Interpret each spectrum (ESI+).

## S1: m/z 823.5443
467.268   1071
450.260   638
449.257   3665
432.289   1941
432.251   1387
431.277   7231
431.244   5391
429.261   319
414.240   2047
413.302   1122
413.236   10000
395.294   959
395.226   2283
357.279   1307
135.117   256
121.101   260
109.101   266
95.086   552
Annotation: No annotation. Elutes at 4.7 min.

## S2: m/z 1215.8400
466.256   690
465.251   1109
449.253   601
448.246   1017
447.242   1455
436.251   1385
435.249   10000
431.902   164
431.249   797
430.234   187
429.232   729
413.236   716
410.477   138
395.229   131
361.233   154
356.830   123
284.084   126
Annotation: No confident match or formula. Elutes at 4.7 min.

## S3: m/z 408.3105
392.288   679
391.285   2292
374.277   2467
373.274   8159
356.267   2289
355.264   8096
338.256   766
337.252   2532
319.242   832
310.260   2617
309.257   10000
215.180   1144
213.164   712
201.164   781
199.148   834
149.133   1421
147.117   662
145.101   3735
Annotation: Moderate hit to 12-Ketolithocholic acid, CC(CCC(=O)O)C1CCC2C3CCC4CC(O)CCC4(C)C3CC(=O)C12C; C24H38O4 as [M+NH4]+. The formula is firmer than the structure. Elutes at 4.7 min.
Fragment ions: m/z 145.101 C11H13+; m/z 147.117 C11H15+; m/z 149.133 C11H17+; m/z 199.148 C15H19+; m/z 201.164 C15H21+; m/z 213.164 C16H21+ (C8H21NO4 lost); m/z 215.180 C16H23+ (C8H19NO4 lost); m/z 309.257 C23H33+ (CH9NO4 lost); m/z 337.252 C24H33O+ (H9NO3 lost); m/z 355.264 C24H35O2+ (2 H2O + NH3 lost); m/z 373.274 C24H37O3+ (H2O + NH3 lost); m/z 391.285 C24H39O4+ (NH3 lost)

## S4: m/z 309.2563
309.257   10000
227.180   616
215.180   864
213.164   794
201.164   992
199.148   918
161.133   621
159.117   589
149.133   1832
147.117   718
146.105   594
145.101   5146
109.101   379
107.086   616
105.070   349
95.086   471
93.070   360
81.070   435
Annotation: The ion is C23H33+. Possibly formed in the source. Estimated probability 0.94. Elutes at 4.7 min.
Fragment ions: m/z 81.070 C6H9+; m/z 93.070 C7H9+; m/z 95.086 C7H11+; m/z 105.070 C8H9+; m/z 107.086 C8H11+; m/z 109.101 C8H13+; m/z 145.101 C11H13+ (C12H20 lost); m/z 147.117 C11H15+ (C12H18 lost); m/z 149.133 C11H17+ (C12H16 lost); m/z 159.117 C12H15+ (C11H18 lost); m/z 161.133 C12H17+ (C11H16 lost); m/z 199.148 C15H19+ (C8H14 lost); m/z 201.164 C15H21+ (C8H12 lost); m/z 213.164 C16H21+ (C7H12 lost); m/z 215.180 C16H23+ (C7H10 lost); m/z 227.180 C17H23+ (C6H10 lost); m/z 309.257 C23H33+ precursor

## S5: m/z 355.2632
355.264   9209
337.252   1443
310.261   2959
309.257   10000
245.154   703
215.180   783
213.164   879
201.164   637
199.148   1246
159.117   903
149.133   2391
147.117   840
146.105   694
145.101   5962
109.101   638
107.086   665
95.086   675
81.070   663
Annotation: The ion is C24H35O2+. Estimated probability 1.00. Elutes at 4.8 min.
Fragment ions: m/z 81.070 C6H9+; m/z 95.086 C7H11+; m/z 107.086 C8H11+; m/z 109.101 C8H13+; m/z 145.101 C11H13+; m/z 147.117 C11H15+; m/z 149.133 C11H17+; m/z 159.117 C12H15+ (C12H20O2 lost); m/z 199.148 C15H19+ (C9H16O2 lost); m/z 201.164 C15H21+ (C9H14O2 lost); m/z 213.164 C16H21+ (C8H14O2 lost); m/z 215.180 C16H23+ (C8H12O2 lost); m/z 245.154 C16H21O2+ (C8H14 lost); m/z 309.257 C23H33+ (CH2O2 lost); m/z 337.252 C24H33O+ (H2O lost); m/z 355.264 C24H35O2+ precursor

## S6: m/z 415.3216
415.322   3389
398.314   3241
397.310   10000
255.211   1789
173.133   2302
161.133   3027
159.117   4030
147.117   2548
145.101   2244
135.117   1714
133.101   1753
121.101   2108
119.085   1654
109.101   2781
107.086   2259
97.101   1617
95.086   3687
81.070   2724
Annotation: The ion is C27H43O3+. Estimated probability 1.00. Elutes at 4.8 min.
Fragment ions: m/z 81.070 C6H9+; m/z 95.086 C7H11+; m/z 97.101 C7H13+; m/z 107.086 C8H11+; m/z 109.101 C8H13+; m/z 119.085 C9H11+; m/z 133.101 C10H13+; m/z 135.117 C10H15+; m/z 145.101 C11H13+; m/z 147.117 C11H15+; m/z 159.117 C12H15+; m/z 161.133 C12H17+; m/z 173.133 C13H17+; m/z 255.211 C19H27+ (C8H16O3 lost); m/z 397.310 C27H41O2+ (H2O lost); m/z 415.322 C27H43O3+ precursor

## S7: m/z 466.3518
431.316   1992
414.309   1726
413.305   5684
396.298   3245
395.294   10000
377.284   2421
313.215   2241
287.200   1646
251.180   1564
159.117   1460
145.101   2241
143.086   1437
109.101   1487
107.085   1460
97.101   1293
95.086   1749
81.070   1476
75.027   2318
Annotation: C27H48NO5+; most likely C27H44O5 as [M+NH4]+. No structure assigned. Estimated probability 0.96. Elutes at 4.8 min.
Chance of each structure for C27H44O5 [M+NH4]+: 3alpha,12alpha-Dihydroxy-7-oxo-5beta-cholestan-26-oic acid, CC(CCCC(C)C1CCC2C3C(=O)CC4CC(O)CCC4(C)C3CC(O)C12C)C(=O)O 0.15; CC1(C)CCC(C(C)(O)C2CCC3(O)C4=CCC5CC(O)C(O)CC5(C)C4CCC23C)O1 0.04; none of these 0.81
Fragment ions: m/z 81.070 C6H9+; m/z 95.086 C7H11+; m/z 97.101 C7H13+; m/z 107.085 C8H11+; m/z 109.101 C8H13+; m/z 143.086 C11H11+; m/z 145.101 C11H13+; m/z 159.117 C12H15+; m/z 251.180 C19H23+; m/z 377.284 C27H37O+ (H11NO4 lost); m/z 395.294 C27H39O2+ (H9NO3 lost); m/z 413.305 C27H41O3+ (2 H2O + NH3 lost); m/z 431.316 C27H43O4+ (H2O + NH3 lost)

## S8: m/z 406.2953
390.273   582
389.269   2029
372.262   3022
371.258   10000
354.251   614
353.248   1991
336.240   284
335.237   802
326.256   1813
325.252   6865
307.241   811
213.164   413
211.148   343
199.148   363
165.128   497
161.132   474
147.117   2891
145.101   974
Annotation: C24H40NO4+; most likely C24H36O4 as [M+NH4]+. No structure assigned. Estimated probability 0.98. Elutes at 4.8 min.
Chance of each structure for C24H36O4 [M+NH4]+: 3,12-Diketocholanic acid, CC(CCC(=O)O)C1CCC2C3CCC4CC(=O)CCC4(C)C3CC(=O)C12C 0.45; 3,7-Diketocholanic acid, CC(CCC(=O)O)C1CCC2C3C(=O)CC4CC(=O)CCC4(C)C3CCC12C 0.07; none of these 0.48
Fragment ions: m/z 145.101 C11H13+; m/z 147.117 C11H15+; m/z 161.132 C12H17+; m/z 165.128 C11H17O+; m/z 213.164 C16H21+ (C8H19NO4 lost); m/z 307.241 C23H31+ (CH9NO4 lost); m/z 325.252 C23H33O+ (CH7NO3 lost); m/z 335.237 C24H31O+ (H9NO3 lost); m/z 353.248 C24H33O2+ (2 H2O + NH3 lost); m/z 371.258 C24H35O3+ (H2O + NH3 lost); m/z 389.269 C24H37O4+ (NH3 lost)

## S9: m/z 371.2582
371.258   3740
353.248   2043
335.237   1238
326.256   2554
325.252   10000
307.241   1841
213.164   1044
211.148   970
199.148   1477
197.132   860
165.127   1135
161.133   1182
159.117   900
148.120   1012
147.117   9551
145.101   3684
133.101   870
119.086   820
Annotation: The ion is C24H35O3+. Class: Steroids and steroid derivatives. Estimated probability 1.00. Elutes at 4.8 min.
Fragment ions: m/z 119.086 C9H11+; m/z 133.101 C10H13+; m/z 145.101 C11H13+; m/z 147.117 C11H15+; m/z 159.117 C12H15+; m/z 161.133 C12H17+; m/z 165.127 C11H17O+; m/z 197.132 C15H17+ (C9H18O3 lost); m/z 199.148 C15H19+ (C9H16O3 lost); m/z 211.148 C16H19+ (C8H16O3 lost); m/z 213.164 C16H21+ (C8H14O3 lost); m/z 307.241 C23H31+ (CH2O2 + H2O lost); m/z 325.252 C23H33O+ (CH2O2 lost); m/z 335.237 C24H31O+ (2 H2O lost); m/z 353.248 C24H33O2+ (H2O lost); m/z 371.258 C24H35O3+ precursor

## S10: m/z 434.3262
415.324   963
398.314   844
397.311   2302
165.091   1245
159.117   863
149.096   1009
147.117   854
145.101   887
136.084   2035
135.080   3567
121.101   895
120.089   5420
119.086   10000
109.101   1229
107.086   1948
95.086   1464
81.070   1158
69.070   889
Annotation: The ion is C26H44NO4+. Estimated probability 0.93. Elutes at 4.8 min.
Fragment ions: m/z 69.070 C5H9+; m/z 81.070 C6H9+; m/z 95.086 C7H11+; m/z 107.086 C8H11+; m/z 109.101 C8H13+; m/z 119.086 C9H11+; m/z 135.080 C9H11O+; m/z 145.101 C11H13+; m/z 147.117 C11H15+; m/z 149.096 C10H13O+; m/z 159.117 C12H15+; m/z 165.091 C10H13O2+

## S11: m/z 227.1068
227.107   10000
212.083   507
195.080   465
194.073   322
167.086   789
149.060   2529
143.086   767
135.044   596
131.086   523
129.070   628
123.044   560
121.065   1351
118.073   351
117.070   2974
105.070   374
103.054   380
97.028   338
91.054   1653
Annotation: The ion is C15H15O2+. Estimated probability 1.00. Elutes at 4.8 min.
Fragment ions: m/z 91.054 C7H7+ (C8H8O2 lost); m/z 97.028 C5H5O2+ (C10H10 lost); m/z 103.054 C8H7+ (C7H8O2 lost); m/z 105.070 C8H9+ (C7H6O2 lost); m/z 117.070 C9H9+ (C6H6O2 lost); m/z 121.065 C8H9O+ (C7H6O lost); m/z 123.044 C7H7O2+ (C8H8 lost); m/z 129.070 C10H9+ (C5H6O2 lost); m/z 131.086 C10H11+ (C5H4O2 lost); m/z 135.044 C8H7O2+ (C7H8 lost); m/z 143.086 C11H11+ (C4H4O2 lost); m/z 149.060 C9H9O2+ (C6H6 lost); m/z 167.086 C13H11+ (C2H4O2 lost); m/z 194.073 C14H10O+•; m/z 195.080 C14H11O+ (CH4O lost); m/z 212.083 C14H12O2+•; m/z 227.107 C15H15O2+ precursor

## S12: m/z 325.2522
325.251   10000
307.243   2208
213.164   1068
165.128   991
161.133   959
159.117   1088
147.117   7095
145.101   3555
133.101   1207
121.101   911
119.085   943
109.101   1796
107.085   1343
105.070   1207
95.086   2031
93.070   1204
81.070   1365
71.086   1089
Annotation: The ion is C23H33O+. Estimated probability 0.99. Elutes at 4.8 min.
Fragment ions: m/z 71.086 C5H11+; m/z 81.070 C6H9+; m/z 93.070 C7H9+; m/z 95.086 C7H11+; m/z 105.070 C8H9+; m/z 107.085 C8H11+; m/z 109.101 C8H13+; m/z 119.085 C9H11+; m/z 133.101 C10H13+ (C13H20O lost); m/z 145.101 C11H13+ (C12H20O lost); m/z 147.117 C11H15+ (C12H18O lost); m/z 159.117 C12H15+ (C11H18O lost); m/z 161.133 C12H17+ (C11H16O lost); m/z 165.128 C11H17O+ (C12H16 lost); m/z 213.164 C16H21+ (C7H12O lost); m/z 307.243 C23H31+ (H2O lost); m/z 325.251 C23H33O+ precursor

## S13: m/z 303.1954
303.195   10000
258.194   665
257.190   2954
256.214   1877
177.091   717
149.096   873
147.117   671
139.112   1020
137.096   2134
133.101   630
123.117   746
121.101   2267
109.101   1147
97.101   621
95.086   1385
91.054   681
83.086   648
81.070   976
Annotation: The ion is C19H27O3+. Estimated probability 1.00. Elutes at 4.8 min.
Fragment ions: m/z 81.070 C6H9+; m/z 83.086 C6H11+; m/z 91.054 C7H7+; m/z 95.086 C7H11+; m/z 97.101 C7H13+; m/z 109.101 C8H13+ (C11H14O3 lost); m/z 123.117 C9H15+ (C10H12O3 lost); m/z 133.101 C10H13+ (C9H14O3 lost); m/z 137.096 C9H13O+ (C10H14O2 lost); m/z 139.112 C9H15O+ (C10H12O2 lost); m/z 147.117 C11H15+ (C8H12O3 lost); m/z 149.096 C10H13O+ (C9H14O2 lost); m/z 177.091 C11H13O2+ (C8H14O lost); m/z 257.190 C18H25O+ (CH2O2 lost); m/z 303.195 C19H27O3+ precursor

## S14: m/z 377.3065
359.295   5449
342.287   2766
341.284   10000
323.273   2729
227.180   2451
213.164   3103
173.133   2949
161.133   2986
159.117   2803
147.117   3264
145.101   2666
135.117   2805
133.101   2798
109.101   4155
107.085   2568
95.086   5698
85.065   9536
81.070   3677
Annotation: The ion is C24H41O3+. Estimated probability 1.00. Elutes at 4.9 min.
Fragment ions: m/z 81.070 C6H9+; m/z 85.065 C5H9O+; m/z 95.086 C7H11+; m/z 107.085 C8H11+; m/z 109.101 C8H13+; m/z 133.101 C10H13+; m/z 135.117 C10H15+; m/z 145.101 C11H13+; m/z 147.117 C11H15+; m/z 159.117 C12H15+; m/z 161.133 C12H17+; m/z 173.133 C13H17+; m/z 323.273 C24H35+ (3 H2O lost); m/z 341.284 C24H37O+ (2 H2O lost); m/z 359.295 C24H39O2+ (H2O lost)

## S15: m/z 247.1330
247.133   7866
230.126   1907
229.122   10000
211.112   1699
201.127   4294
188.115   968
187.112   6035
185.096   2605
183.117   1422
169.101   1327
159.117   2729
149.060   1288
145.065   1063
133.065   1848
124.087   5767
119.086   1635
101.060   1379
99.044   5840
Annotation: The ion is C15H19O3+. Estimated probability 1.00. Elutes at 4.9 min.
Fragment ions: m/z 99.044 C5H7O2+ (C10H12O lost); m/z 101.060 C5H9O2+ (C10H10O lost); m/z 119.086 C9H11+ (C6H8O3 lost); m/z 133.065 C9H9O+ (C6H10O2 lost); m/z 145.065 C10H9O+ (C5H10O2 lost); m/z 149.060 C9H9O2+ (C6H10O lost); m/z 159.117 C12H15+ (C3H4O3 lost); m/z 169.101 C13H13+ (C2H6O3 lost); m/z 183.117 C14H15+ (CH2O2 + H2O lost); m/z 185.096 C13H13O+ (C2H6O2 lost); m/z 187.112 C13H15O+ (C2H4O2 lost); m/z 201.127 C14H17O+ (CH2O2 lost); m/z 211.112 C15H15O+ (2 H2O lost); m/z 229.122 C15H17O2+ (H2O lost); m/z 247.133 C15H19O3+ precursor

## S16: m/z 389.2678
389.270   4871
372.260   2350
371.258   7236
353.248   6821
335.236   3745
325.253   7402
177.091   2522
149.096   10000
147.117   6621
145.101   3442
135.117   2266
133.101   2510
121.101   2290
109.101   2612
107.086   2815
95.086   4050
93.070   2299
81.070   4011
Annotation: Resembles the [M+H-H2O]+ spectrum of Deoxycholic acid (CC(CCC(=O)O)C1CCC2C3CCC4CC(O)CCC4(C)C3CC(O)C12C, m/z 375.2894); the precursor differs by +O -H2. Ion formula C24H37O4+. Treat the relationship as a lead only. Elutes at 4.9 min.
Fragment ions: m/z 81.070 C6H9+; m/z 93.070 C7H9+; m/z 95.086 C7H11+; m/z 107.086 C8H11+; m/z 109.101 C8H13+; m/z 133.101 C10H13+; m/z 135.117 C10H15+; m/z 145.101 C11H13+; m/z 147.117 C11H15+; m/z 149.096 C10H13O+; m/z 325.253 C23H33O+ (CH2O2 + H2O lost); m/z 335.236 C24H31O+ (3 H2O lost); m/z 353.248 C24H33O2+ (2 H2O lost); m/z 371.258 C24H35O3+ (H2O lost); m/z 389.270 C24H37O4+ precursor

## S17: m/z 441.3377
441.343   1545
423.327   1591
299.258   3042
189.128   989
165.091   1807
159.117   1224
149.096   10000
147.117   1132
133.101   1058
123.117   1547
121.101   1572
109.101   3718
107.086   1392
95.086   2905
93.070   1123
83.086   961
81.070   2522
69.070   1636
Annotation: The ion is C29H45O3+. Estimated probability 0.96. Elutes at 4.9 min.
Fragment ions: m/z 69.070 C5H9+; m/z 81.070 C6H9+; m/z 83.086 C6H11+; m/z 93.070 C7H9+; m/z 95.086 C7H11+; m/z 107.086 C8H11+; m/z 109.101 C8H13+; m/z 123.117 C9H15+; m/z 133.101 C10H13+; m/z 147.117 C11H15+; m/z 149.096 C10H13O+; m/z 159.117 C12H15+; m/z 165.091 C10H13O2+; m/z 189.128 C13H17O+; m/z 299.258 C18H35O3+ (C11H10 lost); m/z 423.327 C29H43O2+ (H2O lost)

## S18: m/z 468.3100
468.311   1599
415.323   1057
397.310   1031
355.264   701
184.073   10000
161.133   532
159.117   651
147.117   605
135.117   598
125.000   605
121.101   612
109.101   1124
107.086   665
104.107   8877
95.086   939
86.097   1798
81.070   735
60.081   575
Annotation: Level 3: LPC 14:0 | C22H46NO7P | [M+H]+. Elutes at 4.9 min.
Fragment ions: m/z 60.081 C3H10N+; m/z 81.070 C6H9+; m/z 86.097 C5H12N+; m/z 95.086 C7H11+; m/z 104.107 C5H14NO+; m/z 107.086 C8H11+; m/z 109.101 C8H13+; m/z 125.000 C2H6O4P+; m/z 135.117 C10H15+; m/z 147.117 C11H15+; m/z 159.117 C12H15+; m/z 161.133 C12H17+; m/z 184.073 C5H15NO4P+; m/z 397.310 C20H46O5P+ (C2HNO2 lost); m/z 468.311 C22H47NO7P+ precursor

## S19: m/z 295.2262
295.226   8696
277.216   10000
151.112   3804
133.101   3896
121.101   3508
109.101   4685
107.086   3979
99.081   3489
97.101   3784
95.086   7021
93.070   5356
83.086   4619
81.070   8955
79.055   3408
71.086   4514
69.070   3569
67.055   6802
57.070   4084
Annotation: The ion is C18H31O3+. Estimated probability 1.00. Elutes at 4.9 min.
Fragment ions: m/z 57.070 C4H9+; m/z 67.055 C5H7+; m/z 69.070 C5H9+; m/z 71.086 C5H11+; m/z 79.055 C6H7+; m/z 81.070 C6H9+; m/z 83.086 C6H11+; m/z 93.070 C7H9+; m/z 95.086 C7H11+; m/z 97.101 C7H13+ (C11H18O3 lost); m/z 99.081 C6H11O+ (C12H20O2 lost); m/z 107.086 C8H11+ (C10H20O3 lost); m/z 109.101 C8H13+ (C10H18O3 lost); m/z 133.101 C10H13+ (C8H18O3 lost); m/z 151.112 C10H15O+ (C8H16O2 lost); m/z 277.216 C18H29O2+ (H2O lost); m/z 295.226 C18H31O3+ precursor

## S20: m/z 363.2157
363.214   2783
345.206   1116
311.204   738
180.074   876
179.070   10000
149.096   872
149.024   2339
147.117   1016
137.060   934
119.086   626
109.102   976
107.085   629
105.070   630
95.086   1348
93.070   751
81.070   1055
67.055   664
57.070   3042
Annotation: C21H31O5+; most likely C21H30O5 as [M+H]+. No structure assigned. Estimated probability 0.86. Elutes at 4.9 min.
Fragment ions: m/z 57.070 C4H9+; m/z 67.055 C5H7+; m/z 81.070 C6H9+; m/z 93.070 C7H9+; m/z 95.086 C7H11+; m/z 105.070 C8H9+; m/z 107.085 C8H11+; m/z 109.102 C8H13+; m/z 119.086 C9H11+; m/z 137.060 C8H9O2+; m/z 147.117 C11H15+; m/z 149.024 C8H5O3+; m/z 149.096 C10H13O+; m/z 179.070 C10H11O3+ (C11H20O2 lost); m/z 345.206 C21H29O4+ (H2O lost); m/z 363.214 C21H31O5+ precursor

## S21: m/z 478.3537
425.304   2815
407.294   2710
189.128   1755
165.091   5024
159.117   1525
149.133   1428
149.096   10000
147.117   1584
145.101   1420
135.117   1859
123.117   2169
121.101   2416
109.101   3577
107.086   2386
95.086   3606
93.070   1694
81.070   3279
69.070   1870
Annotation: The ion is C28H48NO5+. Another ion of the same compound would help confirm this. Estimated probability 0.92. Elutes at 4.9 min.
Fragment ions: m/z 69.070 C5H9+; m/z 81.070 C6H9+; m/z 93.070 C7H9+; m/z 95.086 C7H11+; m/z 107.086 C8H11+; m/z 109.101 C8H13+; m/z 123.117 C9H15+; m/z 135.117 C10H15+; m/z 145.101 C11H13+; m/z 147.117 C11H15+; m/z 149.096 C10H13O+; m/z 149.133 C11H17+; m/z 159.117 C12H15+; m/z 165.091 C10H13O2+; m/z 189.128 C13H17O+; m/z 407.294 C28H39O2+ (H9NO3 lost); m/z 425.304 C28H41O3+ (2 H2O + NH3 lost)

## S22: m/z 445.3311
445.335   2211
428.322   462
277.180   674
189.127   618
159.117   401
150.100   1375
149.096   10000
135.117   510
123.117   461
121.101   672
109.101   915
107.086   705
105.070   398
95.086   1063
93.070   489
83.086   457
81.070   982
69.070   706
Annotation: The ion is C28H45O4+. Estimated probability 0.99. Elutes at 4.9 min.
Fragment ions: m/z 69.070 C5H9+; m/z 81.070 C6H9+; m/z 83.086 C6H11+; m/z 93.070 C7H9+; m/z 95.086 C7H11+; m/z 107.086 C8H11+; m/z 109.101 C8H13+; m/z 123.117 C9H15+; m/z 135.117 C10H15+; m/z 149.096 C10H13O+; m/z 159.117 C12H15+; m/z 189.127 C13H17O+; m/z 277.180 C17H25O3+ (C11H20O lost); m/z 445.335 C28H45O4+ precursor

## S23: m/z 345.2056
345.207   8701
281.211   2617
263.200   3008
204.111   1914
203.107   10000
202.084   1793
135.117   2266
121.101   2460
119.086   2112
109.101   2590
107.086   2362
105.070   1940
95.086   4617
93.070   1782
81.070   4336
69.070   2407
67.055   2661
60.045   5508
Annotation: C21H29O4+; most likely C21H28O4 as [M+H]+. No structure assigned. Estimated probability 0.90. Elutes at 4.9 min.
Fragment ions: m/z 67.055 C5H7+; m/z 69.070 C5H9+; m/z 81.070 C6H9+; m/z 93.070 C7H9+; m/z 95.086 C7H11+; m/z 105.070 C8H9+; m/z 107.086 C8H11+; m/z 109.101 C8H13+; m/z 119.086 C9H11+; m/z 135.117 C10H15+; m/z 203.107 C13H15O2+ (C8H14O2 lost); m/z 263.200 C17H27O2+ (C4H2O2 lost); m/z 345.207 C21H29O4+ precursor

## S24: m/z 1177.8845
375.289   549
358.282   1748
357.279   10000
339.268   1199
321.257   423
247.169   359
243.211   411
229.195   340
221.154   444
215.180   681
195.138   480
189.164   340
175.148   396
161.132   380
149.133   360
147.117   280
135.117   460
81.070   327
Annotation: Unknown. Elutes at 5.0 min.

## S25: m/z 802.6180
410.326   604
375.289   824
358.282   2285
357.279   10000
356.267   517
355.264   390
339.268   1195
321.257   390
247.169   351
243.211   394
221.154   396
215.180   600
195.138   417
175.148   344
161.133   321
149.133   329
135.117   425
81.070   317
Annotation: The ion is C48H84NO8+. Another ion of the same compound would help confirm this. Estimated probability 0.98. Elutes at 5.0 min.
Fragment ions: m/z 135.117 C10H15+; m/z 195.138 C12H19O2+; m/z 215.180 C16H23+; m/z 339.268 C24H35O+; m/z 357.279 C24H37O2+; m/z 375.289 C24H39O3+; m/z 410.326 C24H44NO4+

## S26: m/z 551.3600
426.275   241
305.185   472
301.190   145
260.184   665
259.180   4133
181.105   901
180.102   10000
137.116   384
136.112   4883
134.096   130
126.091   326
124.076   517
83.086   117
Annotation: Unassigned. Elutes at 5.0 min.

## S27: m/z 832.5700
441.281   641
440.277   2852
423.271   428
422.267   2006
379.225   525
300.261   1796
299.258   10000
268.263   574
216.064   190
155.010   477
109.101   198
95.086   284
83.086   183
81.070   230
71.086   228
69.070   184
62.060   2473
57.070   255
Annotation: Not annotated. Elutes at 5.0 min.

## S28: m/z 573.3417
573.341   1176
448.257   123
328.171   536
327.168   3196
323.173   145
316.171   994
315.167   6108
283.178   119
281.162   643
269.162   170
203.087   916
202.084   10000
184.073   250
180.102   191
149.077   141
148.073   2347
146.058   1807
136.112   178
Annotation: Not annotated. Elutes at 5.0 min.

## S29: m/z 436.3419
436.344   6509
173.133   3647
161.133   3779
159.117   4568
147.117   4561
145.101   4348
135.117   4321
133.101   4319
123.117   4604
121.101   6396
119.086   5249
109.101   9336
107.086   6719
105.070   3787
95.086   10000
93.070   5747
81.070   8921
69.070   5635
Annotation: C26H46NO4+ fits the precursor and fragments; [M+H]+ of C26H45NO4. Structure not assigned. Elutes at 5.0 min.
Fragment ions: m/z 69.070 C5H9+; m/z 81.070 C6H9+; m/z 93.070 C7H9+; m/z 95.086 C7H11+; m/z 105.070 C8H9+; m/z 107.086 C8H11+; m/z 109.101 C8H13+; m/z 119.086 C9H11+; m/z 123.117 C9H15+; m/z 133.101 C10H13+; m/z 135.117 C10H15+; m/z 145.101 C11H13+; m/z 147.117 C11H15+; m/z 159.117 C12H15+; m/z 161.133 C12H17+; m/z 173.133 C13H17+; m/z 436.344 C26H46NO4+ precursor

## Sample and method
Source: Rattus norvegicus
Instrument: Q Exactive
This injection: material: feces
Study: ONR RatStudy
Tags: Sleep Deprivation
Repository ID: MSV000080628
